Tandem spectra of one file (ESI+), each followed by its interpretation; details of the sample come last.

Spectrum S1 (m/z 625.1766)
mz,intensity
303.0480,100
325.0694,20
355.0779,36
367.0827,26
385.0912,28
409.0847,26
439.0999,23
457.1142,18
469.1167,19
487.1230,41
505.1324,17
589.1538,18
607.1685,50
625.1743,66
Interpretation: Composition C28H33O16+; not identified further. Eluted at 2.0 min.
Peak formulas, by exact mass: m/z 625.1743 C28H33O16+ precursor; m/z 589.1538 C28H29O14+ loss of 2 H2O; m/z 505.1324 C24H25O12+; m/z 487.1230 C24H23O11+; m/z 469.1167 C17H25O15+; m/z 385.0912 C20H17O8+; m/z 355.0779 C19H15O7+; m/z 325.0694 C18H13O6+; m/z 303.0480 C15H11O7+

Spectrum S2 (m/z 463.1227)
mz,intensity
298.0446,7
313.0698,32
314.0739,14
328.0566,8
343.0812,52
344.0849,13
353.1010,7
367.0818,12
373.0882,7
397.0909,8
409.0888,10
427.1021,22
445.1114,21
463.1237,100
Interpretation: Composition C22H23O11+; not identified further. Likely class: Flavonoids. Eluted at 2.5 min.
Peak formulas, by exact mass: m/z 463.1237 C22H23O11+ precursor; m/z 445.1114 C22H21O10+ loss of H2O; m/z 427.1021 C22H19O9+ loss of 2 H2O; m/z 409.0888 C22H17O8+ loss of 3 H2O; m/z 397.0909 C21H17O8+ loss of CH6O3; m/z 367.0818 C20H15O7+ loss of C2H8O4; m/z 353.1010 C20H17O6+; m/z 343.0812 C18H15O7+; m/z 328.0566 C17H12O7+•; m/z 313.0698 C17H13O6+; m/z 298.0446 C16H10O6+•

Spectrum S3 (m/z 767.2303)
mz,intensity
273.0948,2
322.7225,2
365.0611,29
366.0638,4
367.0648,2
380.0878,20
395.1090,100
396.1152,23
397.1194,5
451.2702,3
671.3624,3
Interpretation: Composition C40H40NaO14+; not identified further. Likely class: Flavonoids. Eluted at 5.7 min.
Peak formulas, by exact mass: m/z 380.0878 C21H16O7+•; m/z 365.0611 C18H14NaO7+

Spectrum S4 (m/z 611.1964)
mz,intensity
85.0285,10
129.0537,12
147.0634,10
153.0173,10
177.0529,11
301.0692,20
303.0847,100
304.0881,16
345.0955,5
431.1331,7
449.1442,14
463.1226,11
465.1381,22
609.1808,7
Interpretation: Tentative: Hesperidin (C28H34O15, [M+H]+), c1c(OC2OC(COC3OC(C)C(O)C(O)C3O)C(O)C(O)C2O)cc2c(c1O)C(=O)CC(c1ccc(OC)c(O)c1)O2, or a close isomer. The spectrum does not separate it from Neohesperidin (COc1ccc(C2CC(=O)c3c(O)cc(OC4OC(CO)C(O)C(O)C4OC4OC(C)C(O)C(O)C4O)cc3O2)cc1O). (Phenylpropanoids and polyketides / Flavonoids). Eluted at 2.7 min.
Peak formulas, by exact mass: m/z 465.1381 C22H25O11+; m/z 449.1442 C22H25O10+; m/z 431.1331 C22H23O9+; m/z 345.0955 C18H17O7+; m/z 303.0847 C16H15O6+; m/z 153.0173 C7H5O4+; m/z 129.0537 C6H9O3+; m/z 85.0285 C4H5O2+

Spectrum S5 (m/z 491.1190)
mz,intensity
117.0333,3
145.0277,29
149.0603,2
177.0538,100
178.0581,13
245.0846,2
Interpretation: Composition C23H23O12+; not identified further. Likely class: Cinnamic acids and derivatives. Eluted at 2.9 min.
Peak formulas, by exact mass: m/z 177.0538 C10H9O3+; m/z 145.0277 C9H5O2+

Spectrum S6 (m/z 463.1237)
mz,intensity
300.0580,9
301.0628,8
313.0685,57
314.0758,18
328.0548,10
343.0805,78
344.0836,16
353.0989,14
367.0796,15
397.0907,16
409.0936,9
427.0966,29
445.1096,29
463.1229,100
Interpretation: Composition C22H23O11+; not identified further. Likely class: Flavonoids. Eluted at 2.5 min.
Peak formulas, by exact mass: m/z 463.1229 C22H23O11+ precursor; m/z 445.1096 C22H21O10+ loss of H2O; m/z 397.0907 C21H17O8+ loss of CH6O3; m/z 367.0796 C20H15O7+ loss of C2H8O4; m/z 353.0989 C20H17O6+; m/z 343.0805 C18H15O7+; m/z 328.0548 C17H12O7+•; m/z 314.0758 C17H14O6+•; m/z 313.0685 C17H13O6+

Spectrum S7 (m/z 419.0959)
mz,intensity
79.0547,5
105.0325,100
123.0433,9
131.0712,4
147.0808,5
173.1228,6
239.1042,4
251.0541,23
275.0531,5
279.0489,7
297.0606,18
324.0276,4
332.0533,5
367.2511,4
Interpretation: Composition C20H19O10+; not identified further. Likely class: Organooxygen compounds. Eluted at 3.5 min.
Peak formulas, by exact mass: m/z 297.0606 C13H13O8+; m/z 279.0489 C13H11O7+; m/z 275.0531 C14H11O6+; m/z 251.0541 C12H11O6+; m/z 147.0808 C10H11O+; m/z 123.0433 C7H7O2+; m/z 105.0325 C7H5O+; m/z 79.0547 C6H7+

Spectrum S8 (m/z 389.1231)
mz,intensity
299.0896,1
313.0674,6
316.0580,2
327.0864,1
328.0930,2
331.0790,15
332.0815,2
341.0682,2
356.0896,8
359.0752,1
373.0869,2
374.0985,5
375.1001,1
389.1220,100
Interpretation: [M+H]+ of C20H20O8: Artemetin, COc1ccc(-c2oc3cc(OC)c(OC)c(O)c3c(=O)c2OC)cc1OC, or an isomer much like it. Likely class: Flavonoids. Eluted at 5.4 min.
Peak formulas, by exact mass: m/z 389.1220 C20H21O8+ precursor; m/z 374.0985 C19H18O8+•; m/z 359.0752 C18H15O8+ loss of C2H6; m/z 356.0896 C19H16O7+•; m/z 331.0790 C17H15O7+ loss of C3H6O; m/z 328.0930 C18H16O6+•; m/z 327.0864 C18H15O6+ loss of C2H6O2; m/z 316.0580 C16H12O7+•; m/z 299.0896 C17H15O5+ loss of C3H6O3
Structure candidates for C20H20O8 [M+H]+, most likely first: 0.21 Artemetin, COc1ccc(-c2oc3cc(OC)c(OC)c(O)c3c(=O)c2OC)cc1OC; 0.79 not listed

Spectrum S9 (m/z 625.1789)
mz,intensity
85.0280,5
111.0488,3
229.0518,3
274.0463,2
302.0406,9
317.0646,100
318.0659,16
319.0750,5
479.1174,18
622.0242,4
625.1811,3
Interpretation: Neutral formula C28H32O16 ([M+H]+); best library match isorhamnetin-3-O-rutinoside, SMILES COc1cc(-c2oc3cc(O)cc(O)c3c(=O)c2OC2OC(COC3OC(C)C(O)C(O)C3O)C(O)C(O)C2O)ccc1O. The spectrum does not separate it from Isorhamnetin 3-O-neohesperidoside (COc1cc(-c2oc3cc(O)cc(O)c3c(=O)c2OC2OC(CO)C(O)C(O)C2OC2OC(C)C(O)C(O)C2O)ccc1O). (Phenylpropanoids and polyketides > Flavonoids). Eluted at 2.7 min.
Peak formulas, by exact mass: m/z 625.1811 C28H33O16+ precursor; m/z 479.1174 C22H23O12+; m/z 317.0646 C16H13O7+; m/z 85.0280 C4H5O2+

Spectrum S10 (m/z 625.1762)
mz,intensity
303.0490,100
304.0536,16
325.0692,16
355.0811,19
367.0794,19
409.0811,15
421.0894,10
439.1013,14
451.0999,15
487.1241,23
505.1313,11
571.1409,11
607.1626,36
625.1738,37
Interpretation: Composition C28H33O16+; not identified further. Eluted at 1.9 min.
Peak formulas, by exact mass: m/z 625.1738 C28H33O16+ precursor; m/z 607.1626 C28H31O15+ loss of H2O; m/z 571.1409 C28H27O13+ loss of 3 H2O; m/z 505.1313 C24H25O12+; m/z 487.1241 C24H23O11+; m/z 409.0811 C11H21O16+; m/z 367.0794 C20H15O7+; m/z 355.0811 C19H15O7+; m/z 325.0692 C18H13O6+; m/z 303.0490 C15H11O7+

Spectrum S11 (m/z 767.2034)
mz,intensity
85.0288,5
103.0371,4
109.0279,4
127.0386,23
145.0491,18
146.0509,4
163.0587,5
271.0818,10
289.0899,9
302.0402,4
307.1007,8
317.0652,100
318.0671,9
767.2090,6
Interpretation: Composition C34H39O20+; not identified further. Eluted at 3.3 min.
Peak formulas, by exact mass: m/z 767.2090 C34H39O20+ precursor; m/z 317.0652 C16H13O7+; m/z 307.1007 C12H19O9+; m/z 289.0899 C12H17O8+; m/z 163.0587 C6H11O5+; m/z 145.0491 C6H9O4+; m/z 127.0386 C6H7O3+; m/z 85.0288 C4H5O2+

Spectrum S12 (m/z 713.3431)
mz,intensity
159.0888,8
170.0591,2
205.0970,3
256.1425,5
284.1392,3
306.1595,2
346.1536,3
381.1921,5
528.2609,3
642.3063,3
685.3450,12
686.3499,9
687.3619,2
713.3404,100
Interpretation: C37H45N8O7+; most likely C37H44N8O7 as [M+H]+. No structure assigned. Likely class: Carboxylic acids and derivatives. Eluted at 4.0 min.
Peak formulas, by exact mass: m/z 713.3404 C37H45N8O7+ precursor; m/z 685.3450 C36H45N8O6+ loss of CO; m/z 642.3063 C37H38N8O3+•; m/z 346.1536 C21H20N3O2+; m/z 306.1595 C19H20N3O+; m/z 284.1392 C16H18N3O2+; m/z 256.1425 C15H18N3O+; m/z 205.0970 C11H13N2O2+; m/z 170.0591 C11H8NO+
Structure candidates for C37H44N8O7 [M+H]+, most likely first: 0.21 CC1NC(=O)CNC(=O)CNC(=O)C(Cc2ccccc2)NC(=O)C(Cc2c[nH]c3ccccc23)NC(=O)C2CCCN2C(=O)C2CCCN2C1=O (in silico); 0.79 not listed

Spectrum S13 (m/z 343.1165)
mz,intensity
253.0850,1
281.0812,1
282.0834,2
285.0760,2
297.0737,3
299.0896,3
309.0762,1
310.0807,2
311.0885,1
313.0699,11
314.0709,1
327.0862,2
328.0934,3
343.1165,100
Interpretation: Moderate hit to Scutellarein tetramethyl ether, c1cc(-c2cc(=O)c3c(OC)c(OC)c(OC)cc3o2)ccc1OC; C19H18O6 as [M+H]+. The formula is firmer than the structure. The isomer 7,3',4',5'-tetramethoxyflavone (COc1ccc2c(=O)cc(-c3cc(OC)c(OC)c(OC)c3)oc2c1) fits about as well. Belongs to Flavonoids. Eluted at 5.3 min.
Peak formulas, by exact mass: m/z 343.1165 C19H19O6+ precursor; m/z 328.0934 C18H16O6+•; m/z 327.0862 C18H15O6+ loss of CH4; m/z 313.0699 C17H13O6+ loss of C2H6; m/z 311.0885 C18H15O5+ loss of CH4O; m/z 310.0807 C18H14O5+•; m/z 309.0762 C18H13O5+ loss of CH6O; m/z 299.0896 C17H15O5+ loss of C2H4O; m/z 297.0737 C17H13O5+ loss of C2H6O; m/z 285.0760 C16H13O5+ loss of C3H6O; m/z 281.0812 C17H13O4+ loss of C2H6O2; m/z 253.0850 C16H13O3+ loss of C3H6O3

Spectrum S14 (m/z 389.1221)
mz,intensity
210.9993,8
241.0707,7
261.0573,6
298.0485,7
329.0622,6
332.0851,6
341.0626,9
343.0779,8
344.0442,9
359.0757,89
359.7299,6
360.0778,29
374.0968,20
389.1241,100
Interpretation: C20H21O8+; most likely C20H20O8 as [M+H]+. No structure assigned. Likely class: Flavonoids. Eluted at 4.6 min.
Peak formulas, by exact mass: m/z 389.1241 C20H21O8+ precursor; m/z 374.0968 C19H18O8+•; m/z 359.0757 C18H15O8+ loss of C2H6; m/z 343.0779 C18H15O7+ loss of C2H6O; m/z 341.0626 C18H13O7+ loss of C2H8O; m/z 241.0707 C11H13O6+
Structure candidates for C20H20O8 [M+H]+, most likely first: 0.06 Myricetin 3,7,3',4',5'-O-Methylether, COc1cc(O)c2c(=O)c(OC)c(-c3cc(OC)c(OC)c(OC)c3)oc2c1; 0.04 4'-hydroxy-3',5,6,7,8-pentamethoxyflavone, COc1cc(-c2cc(=O)c3c(OC)c(OC)c(OC)c(OC)c3o2)ccc1O; 0.03 5-Demethylnobiletin, COc1ccc(-c2cc(=O)c3c(O)c(OC)c(OC)c(OC)c3o2)cc1OC; 0.87 not listed

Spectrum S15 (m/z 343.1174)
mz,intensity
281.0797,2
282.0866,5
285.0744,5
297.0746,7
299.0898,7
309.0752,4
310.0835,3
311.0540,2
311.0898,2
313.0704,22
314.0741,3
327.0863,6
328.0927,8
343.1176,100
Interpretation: Neutral formula C19H18O6 ([M+H]+); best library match Scutellarein tetramethyl ether, SMILES COc1ccc(-c2cc(=O)c3c(OC)c(OC)c(OC)cc3o2)cc1. (Phenylpropanoids and polyketides > Flavonoids). Eluted at 5.3 min.
Peak formulas, by exact mass: m/z 343.1176 C19H19O6+ precursor; m/z 328.0927 C18H16O6+•; m/z 327.0863 C18H15O6+ loss of CH4; m/z 313.0704 C17H13O6+ loss of C2H6; m/z 311.0898 C18H15O5+ loss of CH4O; m/z 310.0835 C18H14O5+•; m/z 309.0752 C18H13O5+ loss of CH6O; m/z 299.0898 C17H15O5+ loss of C2H4O; m/z 297.0746 C17H13O5+ loss of C2H6O; m/z 285.0744 C16H13O5+ loss of C3H6O; m/z 282.0866 C17H14O4+•; m/z 281.0797 C17H13O4+ loss of C2H6O2

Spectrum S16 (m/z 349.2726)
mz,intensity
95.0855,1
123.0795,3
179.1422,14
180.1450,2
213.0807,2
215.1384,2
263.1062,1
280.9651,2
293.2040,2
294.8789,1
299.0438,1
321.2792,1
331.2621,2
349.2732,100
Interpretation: Composition C22H37O3+; not identified further. Eluted at 8.3 min.
Peak formulas, by exact mass: m/z 349.2732 C22H37O3+ precursor; m/z 331.2621 C22H35O2+ loss of H2O; m/z 321.2792 C21H37O2+ loss of CO; m/z 179.1422 C12H19O+; m/z 123.0795 C8H11O+; m/z 95.0855 C7H11+

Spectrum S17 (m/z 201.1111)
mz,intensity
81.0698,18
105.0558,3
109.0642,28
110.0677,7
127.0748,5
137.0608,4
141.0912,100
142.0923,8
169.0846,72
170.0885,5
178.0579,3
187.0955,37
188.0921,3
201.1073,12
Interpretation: C10H17O4+; most likely C10H16O4 as [M+H]+. No structure assigned. Eluted at 4.5 min.
Peak formulas, by exact mass: m/z 187.0955 C9H15O4+ loss of CH2; m/z 169.0846 C9H13O3+ loss of CH4O; m/z 141.0912 C8H13O2+ loss of C2H4O2; m/z 127.0748 C7H11O2+ loss of C3H6O2; m/z 109.0642 C7H9O+ loss of C3H8O3; m/z 81.0698 C6H9+
Structure candidates for C10H16O4 [M+H]+, most likely first: 0.21 dimethyl cyclohexanedicarboxylate, COC(=O)C1CCC(C(=O)OC)CC1; 0.08 dimethyl cyclohexane-1,1-dicarboxylate, COC(=O)C1(C(=O)OC)CCCCC1; 0.04 dimethyl (1R,2R)-cyclohexane-1,2-dicarboxylate, COC(=O)C1CCCCC1C(=O)OC; 0.04 dimethyl 3-methylcyclopentane-1,1-dicarboxylate, COC(=O)C1(C(=O)OC)CCC(C)C1; 0.63 not listed

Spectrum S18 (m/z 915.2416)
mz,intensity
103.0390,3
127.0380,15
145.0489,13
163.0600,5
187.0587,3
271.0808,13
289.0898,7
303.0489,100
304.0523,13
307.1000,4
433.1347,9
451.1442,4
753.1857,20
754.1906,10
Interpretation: C39H47O25+; most likely C39H46O25 as [M+H]+. No structure assigned. Eluted at 2.6 min.
Peak formulas, by exact mass: m/z 753.1857 C33H37O20+; m/z 433.1347 C18H25O12+; m/z 307.1000 C12H19O9+; m/z 303.0489 C15H11O7+; m/z 289.0898 C12H17O8+; m/z 271.0808 C12H15O7+; m/z 163.0600 C6H11O5+; m/z 145.0489 C6H9O4+; m/z 127.0380 C6H7O3+

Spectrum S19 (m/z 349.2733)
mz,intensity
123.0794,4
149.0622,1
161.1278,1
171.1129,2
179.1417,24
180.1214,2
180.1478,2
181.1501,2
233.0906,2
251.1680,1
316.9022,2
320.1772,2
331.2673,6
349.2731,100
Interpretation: Composition C22H37O3+; not identified further. Eluted at 8.3 min.
Peak formulas, by exact mass: m/z 349.2731 C22H37O3+ precursor; m/z 179.1417 C12H19O+; m/z 123.0794 C8H11O+

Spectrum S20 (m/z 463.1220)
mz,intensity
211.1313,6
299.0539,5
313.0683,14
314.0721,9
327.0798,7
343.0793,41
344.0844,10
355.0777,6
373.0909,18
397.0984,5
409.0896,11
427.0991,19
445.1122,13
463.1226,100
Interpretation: Composition C22H23O11+; not identified further. Likely class: Flavonoids. Eluted at 2.4 min.
Peak formulas, by exact mass: m/z 463.1226 C22H23O11+ precursor; m/z 445.1122 C22H21O10+ loss of H2O; m/z 427.0991 C22H19O9+ loss of 2 H2O; m/z 409.0896 C22H17O8+ loss of 3 H2O; m/z 373.0909 C19H17O8+ loss of C3H6O3; m/z 343.0793 C18H15O7+; m/z 313.0683 C17H13O6+; m/z 299.0539 C16H11O6+

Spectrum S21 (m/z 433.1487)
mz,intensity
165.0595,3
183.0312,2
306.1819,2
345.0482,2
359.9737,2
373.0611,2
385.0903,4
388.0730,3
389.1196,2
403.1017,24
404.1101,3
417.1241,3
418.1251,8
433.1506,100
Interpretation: C22H25O9+; most likely C22H24O9 as [M+H]+. No structure assigned. Likely class: Flavonoids. Eluted at 5.5 min.
Peak formulas, by exact mass: m/z 433.1506 C22H25O9+ precursor; m/z 418.1251 C21H22O9+•; m/z 404.1101 C20H20O9+•; m/z 403.1017 C20H19O9+ loss of C2H6; m/z 389.1196 C20H21O8+ loss of C2H4O; m/z 385.0903 C20H17O8+ loss of C2H8O
Structure candidates for C22H24O9 [M+H]+, most likely first: 0.08 Agecorynin C, COc1cc(OC)c(-c2cc(=O)c3c(OC)c(OC)c(OC)c(OC)c3o2)cc1OC; 0.04 Benthamitin, COc1cc(OC)c(-c2oc3cc(OC)c(OC)c(OC)c3c(=O)c2OC)cc1OC; 0.88 not listed

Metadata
Organism or sample type: Citrus sinensis
MS platform: maXis 4G
Material: leaf
Extract: ethanol (100%)
Data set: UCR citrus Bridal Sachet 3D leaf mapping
